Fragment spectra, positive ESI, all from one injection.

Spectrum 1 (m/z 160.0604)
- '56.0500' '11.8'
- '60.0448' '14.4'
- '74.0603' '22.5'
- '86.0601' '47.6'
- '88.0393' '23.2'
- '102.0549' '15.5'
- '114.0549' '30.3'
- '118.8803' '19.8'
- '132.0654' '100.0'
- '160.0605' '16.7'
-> Ion formula C6H10NO4+; adduct and structure open. Eluted at 0.3 min.
Assigned peaks: m/z 160.0605 precursor; m/z 132.0654 C5H10NO3+; m/z 114.0549 C5H8NO2+; m/z 102.0549 C4H8NO2+; m/z 88.0393 C3H6NO2+; m/z 86.0601 C4H8NO+; m/z 74.0603 C3H8NO+; m/z 60.0448 C2H6NO+; m/z 56.0500 C3H6N+

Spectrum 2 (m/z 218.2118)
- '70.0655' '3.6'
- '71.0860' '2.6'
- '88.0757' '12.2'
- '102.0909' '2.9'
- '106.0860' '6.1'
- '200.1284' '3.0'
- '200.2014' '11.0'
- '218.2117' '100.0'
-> Ion formula C12H28NO2+; adduct and structure open. Eluted at 3.4 min.
Assigned peaks: m/z 218.2117 precursor; m/z 200.2014 C12H26NO+; m/z 71.0860 C5H11+

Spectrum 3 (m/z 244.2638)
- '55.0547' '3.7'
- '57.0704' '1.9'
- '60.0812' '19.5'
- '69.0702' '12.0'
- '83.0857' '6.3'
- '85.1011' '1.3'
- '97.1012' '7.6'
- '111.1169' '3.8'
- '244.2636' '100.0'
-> Ion formula C15H34NO+; adduct and structure open. Eluted at 4.1 min.
Assigned peaks: m/z 244.2636 precursor; m/z 111.1169 C8H15+; m/z 97.1012 C7H13+; m/z 85.1011 C6H13+; m/z 83.0857 C6H11+; m/z 69.0702 C5H9+; m/z 60.0812 C3H10N+; m/z 57.0704 C4H9+; m/z 55.0547 C4H7+

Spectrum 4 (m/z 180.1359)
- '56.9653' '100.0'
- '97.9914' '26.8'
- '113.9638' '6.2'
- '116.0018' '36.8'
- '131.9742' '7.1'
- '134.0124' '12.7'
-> No annotation. Eluted at 4.6 min.

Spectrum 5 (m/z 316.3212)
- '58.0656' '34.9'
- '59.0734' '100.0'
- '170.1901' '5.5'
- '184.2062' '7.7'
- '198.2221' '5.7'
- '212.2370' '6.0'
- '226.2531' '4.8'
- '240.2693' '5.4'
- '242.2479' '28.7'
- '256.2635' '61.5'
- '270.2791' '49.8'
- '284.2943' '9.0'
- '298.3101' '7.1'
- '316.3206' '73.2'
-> Ion formula C19H42NO2+; adduct and structure open. Eluted at 5.3 min.
Assigned peaks: m/z 316.3206 precursor; m/z 298.3101 C19H40NO+; m/z 284.2943 C18H38NO+; m/z 270.2791 C17H36NO+; m/z 256.2635 C16H34NO+; m/z 242.2479 C15H32NO+; m/z 240.2693 C16H34N+; m/z 226.2531 C15H32N+; m/z 212.2370 C14H30N+; m/z 198.2221 C13H28N+; m/z 184.2062 C12H26N+; m/z 170.1901 C11H24N+; m/z 58.0656 C3H8N+

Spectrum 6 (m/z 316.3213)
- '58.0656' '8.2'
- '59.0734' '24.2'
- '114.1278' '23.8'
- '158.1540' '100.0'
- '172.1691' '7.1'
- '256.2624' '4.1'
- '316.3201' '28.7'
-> Ion formula C19H42NO2+; adduct and structure open. Eluted at 5.7 min.
Assigned peaks: m/z 316.3201 precursor; m/z 256.2624 C16H34NO+; m/z 172.1691 C10H22NO+; m/z 158.1540 C9H20NO+; m/z 114.1278 C7H16N+; m/z 58.0656 C3H8N+

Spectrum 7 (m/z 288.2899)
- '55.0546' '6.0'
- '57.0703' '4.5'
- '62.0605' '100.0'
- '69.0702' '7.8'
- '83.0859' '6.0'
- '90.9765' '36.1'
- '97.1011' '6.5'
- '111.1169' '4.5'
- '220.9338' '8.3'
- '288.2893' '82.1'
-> Ion formula C17H38NO2+; adduct and structure open. Eluted at 5.9 min.
Assigned peaks: m/z 288.2893 precursor; m/z 111.1169 C8H15+; m/z 97.1011 C7H13+; m/z 83.0859 C6H11+; m/z 69.0702 C5H9+; m/z 62.0605 C2H8NO+; m/z 57.0703 C4H9+; m/z 55.0546 C4H7+

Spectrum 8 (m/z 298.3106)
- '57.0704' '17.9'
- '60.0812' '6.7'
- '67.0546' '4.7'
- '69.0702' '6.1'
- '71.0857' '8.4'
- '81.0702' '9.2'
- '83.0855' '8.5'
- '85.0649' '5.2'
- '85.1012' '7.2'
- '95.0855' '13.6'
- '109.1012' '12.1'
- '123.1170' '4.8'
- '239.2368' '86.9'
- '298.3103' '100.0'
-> Ion C19H40NO+, likely [M]+ of C19H40NO; structure open. Eluted at 5.9 min.
Assigned peaks: m/z 298.3103 precursor; m/z 239.2368 C16H31O+; m/z 123.1170 C9H15+; m/z 109.1012 C8H13+; m/z 95.0855 C7H11+; m/z 85.1012 C6H13+; m/z 85.0649 C5H9O+; m/z 83.0855 C6H11+; m/z 81.0702 C6H9+; m/z 71.0857 C5H11+; m/z 69.0702 C5H9+; m/z 67.0546 C5H7+; m/z 60.0812 C3H10N+; m/z 57.0704 C4H9+
Ranked candidates for C19H40NO [M]+: CCCCCCCCCCCCC(=O)CCC[N+](C)(C)C (in silico): 0.15; trimethyl(5-oxohexadecyl)azanium, CCCCCCCCCCCC(=O)CCCC[N+](C)(C)C: 0.05; other: 0.80

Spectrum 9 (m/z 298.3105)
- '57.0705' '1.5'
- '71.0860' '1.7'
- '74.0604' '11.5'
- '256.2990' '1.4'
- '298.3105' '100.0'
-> Ion C19H40NO+, likely [M+H]+ of C19H39NO; structure open. Eluted at 8.9 min.
Assigned peaks: m/z 298.3105 precursor; m/z 256.2990 C17H38N+; m/z 74.0604 C3H8NO+; m/z 71.0860 C5H11+; m/z 57.0705 C4H9+
Ranked candidates for C19H39NO [M+H]+: N-hexadecyl-N-methylacetamide, CCCCCCCCCCCCCCCCN(C)C(C)=O: 0.18; other: 0.82

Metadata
Source given for the study: environmental samples
MS platform: Q Exactive
Method: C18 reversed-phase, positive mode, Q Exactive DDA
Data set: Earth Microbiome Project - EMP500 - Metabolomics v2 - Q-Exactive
